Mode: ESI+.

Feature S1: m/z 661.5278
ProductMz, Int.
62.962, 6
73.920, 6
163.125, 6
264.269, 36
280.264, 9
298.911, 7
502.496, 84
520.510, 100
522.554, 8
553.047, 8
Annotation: No annotation.

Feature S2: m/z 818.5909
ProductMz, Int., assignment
59.049, 6, C3H7O+
116.074, 3, 
184.073, 32, C5H15NO4P+
216.261, 4, 
318.970, 4, 
339.290, 100, C21H39O3+
365.306, 69, C23H41O3+
422.439, 4, 
465.073, 4, 
Annotation: Composition C44H85NO10P+; not identified further. (p = 0.99).

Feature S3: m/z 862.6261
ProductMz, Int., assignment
100.079, 2, 
112.089, 2, 
236.047, 2, 
252.268, 9, C17H34N+
264.268, 100, C18H34N+
282.279, 12, C18H36NO+
385.656, 2, 
488.460, 2, 
490.506, 2, 
502.499, 10, 
520.510, 50, C34H66NO2+
844.611, 8, 
Annotation: Hex2Cer 18:1;O2/16:0, C46H87NO13, [M+H]+ (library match). Double-bond positions are not determined.

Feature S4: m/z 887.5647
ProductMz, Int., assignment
67.054, 4, 
81.070, 12, C6H9+
83.085, 3, 
93.070, 4, C7H9+
95.086, 15, C7H11+
97.102, 5, C7H13+
107.086, 4, C8H11+
109.101, 6, C8H13+
121.101, 6, C9H13+
123.118, 4, 
135.117, 5, C10H15+
177.886, 3, 
205.194, 4, 
265.250, 3, 
271.241, 10, 
289.257, 4, 
339.289, 87, C21H39O3+
358.821, 4, 
467.026, 3, 
500.463, 3, 
533.746, 3, 
627.535, 100, C41H71O4+
Annotation: Ion C47H84O13P+, likely [M+H]+ of C47H83O13P; structure open. (p = 0.97).

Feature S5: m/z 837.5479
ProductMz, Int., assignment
63.934, 3, 
71.085, 4, 
81.070, 7, C6H9+
85.101, 4, 
95.086, 4, C7H11+
97.101, 6, C7H13+
109.101, 4, 
111.117, 4, 
170.153, 3, 
184.074, 8, 
251.110, 4, 
308.835, 4, 
313.123, 4, C22H17O2+
577.520, 100, C37H69O4+
651.541, 5, C36H75O9+
652.539, 80, 
696.499, 4, 
Annotation: Ion C43H82O13P+, likely [M+H]+ of C43H81O13P; structure open. (p = 0.94).

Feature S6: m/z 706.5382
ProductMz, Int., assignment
86.096, 2, 
184.073, 100, C5H15NO4P+
185.077, 13, 
186.078, 10, 
Annotation: Level 3: PC 30:0 | C38H76NO8P | [M+H]+. Sum composition; the individual chains are not resolved.

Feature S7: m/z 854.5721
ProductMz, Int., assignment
171.925, 2, 
184.074, 2, 
265.255, 2, 
577.519, 100, C37H69O4+
578.522, 3, 
Annotation: Lipid: PI 34:1 (C43H81O13P, [M+NH4]+). Only the total of carbons and double bonds is known.

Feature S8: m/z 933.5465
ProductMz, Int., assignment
115.857, 6, 
283.019, 100, C6H13NaO9P+
651.533, 14, 
673.513, 12, C36H75NaO7P+
Annotation: [M+Na]+ of PI 40:6, C49H83O13P. (p = 0.97).

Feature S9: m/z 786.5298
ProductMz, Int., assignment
66.982, 3, 
71.086, 3, 
81.070, 5, C6H9+
95.086, 3, 
107.086, 3, 
133.880, 3, 
164.009, 4, 
176.977, 3, 
184.074, 30, 
279.992, 3, 
289.881, 3, 
291.330, 3, 
339.289, 11, C21H39O3+
341.304, 12, C21H41O3+
404.112, 3, 
595.550, 3, 
601.519, 100, C39H69O4+
645.484, 13, C36H70O7P+
Annotation: PS 36:3, C42H76NO10P, [M+H]+; phosphatidylserine by its class-specific fragments. Sum composition; the individual chains are not resolved.

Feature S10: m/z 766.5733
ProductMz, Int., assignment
184.073, 100, C5H15NO4P+
Annotation: Lipid: PC O-36:5 (C44H80NO7P, [M+H]+).

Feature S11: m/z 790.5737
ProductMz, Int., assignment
184.074, 100, C5H15NO4P+
561.393, 2, 
Annotation: [M+H]+ of PC O-38:7, C46H80NO7P (rule-based lipid annotation).

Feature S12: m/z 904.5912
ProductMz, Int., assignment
97.101, 2, 
109.101, 3, 
125.929, 3, 
205.195, 4, 
339.290, 47, C21H39O3+
540.863, 4, 
627.536, 100, C41H71O4+
Annotation: Level 3: PI 38:4 | C47H83O13P | [M+NH4]+. Only the total of carbons and double bonds is known.

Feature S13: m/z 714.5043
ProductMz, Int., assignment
72.882, 2, 
81.070, 5, C6H9+
97.101, 3, 
109.101, 3, 
121.101, 3, 
184.073, 50, C5H15NO4P+
219.211, 3, 
304.068, 2, 
311.260, 9, 
337.276, 4, C21H37O3+
339.291, 3, 
562.606, 2, 
573.488, 100, C37H65O4+
Annotation: Composition C39H73NO8P+; not identified further. (p = 1.00).

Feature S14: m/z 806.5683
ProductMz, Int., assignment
86.097, 2, 
184.073, 100, C5H15NO4P+
806.569, 2, C46H81NO8P+ (precursor)
Annotation: Ion C46H81NO8P+, likely [M+H]+ of C46H80NO8P; structure open. (p = 0.94).

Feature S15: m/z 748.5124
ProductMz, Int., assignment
121.101, 5, C9H13+
154.905, 5, 
184.074, 64, 
185.076, 5, 
286.275, 6, C17H36NO2+
530.794, 5, 
530.888, 6, 
536.060, 6, 
563.505, 100, C36H67O4+
Annotation: [M+H]+ of PS 33:1, C39H74NO10P (rule-based lipid annotation).

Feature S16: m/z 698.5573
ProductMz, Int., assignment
104.072, 3, 
115.075, 3, 
195.054, 3, 
252.269, 6, C17H34N+
264.269, 100, C18H34N+
267.907, 3, 
282.281, 3, 
393.056, 3, 
448.117, 3, 
506.491, 6, 
518.494, 28, C34H64NO2+
520.509, 5, C34H66NO2+
534.250, 4, 
540.500, 3, 
Annotation: Level 3: HexCer 18:1;O2/16:1 | C40H75NO8 | [M+H]+. Double-bond positions are not determined.

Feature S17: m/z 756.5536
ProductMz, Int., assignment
86.097, 2, 
184.074, 100, C5H15NO4P+
756.554, 2, C42H79NO8P+ (precursor)
Annotation: Ion C42H79NO8P+, likely [M+H]+ of C42H78NO8P; structure open. (p = 0.95).

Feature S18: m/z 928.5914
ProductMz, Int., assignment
165.213, 10, 
376.971, 12, 
562.914, 12, 
651.532, 100, C36H76O7P+
817.498, 12, 
823.829, 11, 
885.853, 11, 
Annotation: [M+NH4]+ of PI 40:6, C49H83O13P (rule-based lipid annotation).

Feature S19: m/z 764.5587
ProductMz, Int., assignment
184.074, 100, C5H15NO4P+
339.290, 8, C21H39O3+
623.503, 24, 
Annotation: [M+H]+ of PC O-36:6, C44H78NO7P (rule-based lipid annotation). Sum composition; the individual chains are not resolved.

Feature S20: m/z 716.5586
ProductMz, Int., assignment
184.073, 100, C5H15NO4P+
252.269, 2, 
264.268, 16, C18H34N+
506.490, 3, 
518.493, 8, C34H64NO2+
536.503, 3, 
716.555, 3, C40H79NO7P+ (precursor)
Annotation: [M+H]+ of PC O-32:2, C40H78NO7P (rule-based lipid annotation). Only the total of carbons and double bonds is known.

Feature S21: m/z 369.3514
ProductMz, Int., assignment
81.070, 9, C6H9+
83.086, 5, C6H11+
95.086, 9, C7H11+
97.101, 5, C7H13+
109.101, 9, C8H13+
111.117, 5, C8H15+
121.101, 5, C9H13+
123.117, 5, C9H15+
135.117, 14, C10H15+
147.117, 17, C11H15+
149.133, 11, C11H17+
161.133, 26, C12H17+
163.148, 6, C12H19+
175.148, 11, C13H19+
189.164, 7, C14H21+
203.180, 5, C15H23+
215.179, 7, C16H23+
233.227, 5, C17H29+
243.211, 7, C18H27+
257.226, 6, C19H29+
259.242, 5, C19H31+
369.352, 100, C27H45+ (precursor)
Annotation: Composition C27H45+; not identified further. Class: Steroids and steroid derivatives. (p = 1.00).

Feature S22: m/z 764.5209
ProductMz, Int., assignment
59.049, 6, C3H7O+
66.039, 4, 
81.070, 6, C6H9+
95.085, 7, C7H11+
126.877, 4, 
135.117, 4, C10H15+
137.013, 4, 
184.074, 24, C5H15NO4P+
184.089, 4, 
195.004, 19, 
265.254, 6, C18H33O+
337.272, 5, 
339.289, 42, C21H39O3+
406.191, 4, 
623.411, 6, 
623.504, 100, C41H67O4+
Annotation: Composition C43H75NO8P+; not identified further. (p = 0.99).

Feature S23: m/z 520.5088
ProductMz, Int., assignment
57.070, 2, 
67.054, 7, C5H7+
69.070, 3, 
79.054, 2, 
81.070, 5, C6H9+
83.086, 5, C6H11+
95.086, 5, C7H11+
97.101, 7, C7H13+
121.102, 3, 
135.117, 3, 
247.242, 2, 
264.270, 8, C18H34N+
280.263, 37, C18H34NO+
502.499, 100, C34H64NO+
503.503, 2, 
520.509, 69, C34H66NO2+ (precursor)
Annotation: Composition C34H66NO2+; not identified further. (p = 0.97).

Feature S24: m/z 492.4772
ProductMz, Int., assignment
102.128, 4, 
224.237, 7, C15H30N+
236.237, 71, C16H30N+
252.269, 10, C17H34N+
254.248, 9, C16H32NO+
264.269, 100, C18H34N+
282.279, 15, C18H36NO+
474.465, 4, 
492.478, 11, C32H62NO2+ (precursor)
Annotation: Composition C32H62NO2+; not identified further. (p = 1.00).

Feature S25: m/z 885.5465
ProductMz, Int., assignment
114.843, 3, 
175.877, 3, 
182.045, 3, 
232.983, 3, 
283.019, 100, C6H13NaO9P+
359.920, 3, 
603.533, 14, 
625.503, 4, 
885.537, 12, C45H83NaO13P+ (precursor)
Annotation: Ion C45H83NaO13P+, likely [M+Na]+ of C45H83O13P; structure open. Class: Glycerophospholipids. (p = 0.93).

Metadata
Source: Homo sapiens
Acquired on: Thermo Q Exactive Orbitrap
Material: LNCaP AI cells
Strain: LNCaP AI
Extract: butanol-methanol (1:1)
Method: positive polarity, reversed-phase C18
Sample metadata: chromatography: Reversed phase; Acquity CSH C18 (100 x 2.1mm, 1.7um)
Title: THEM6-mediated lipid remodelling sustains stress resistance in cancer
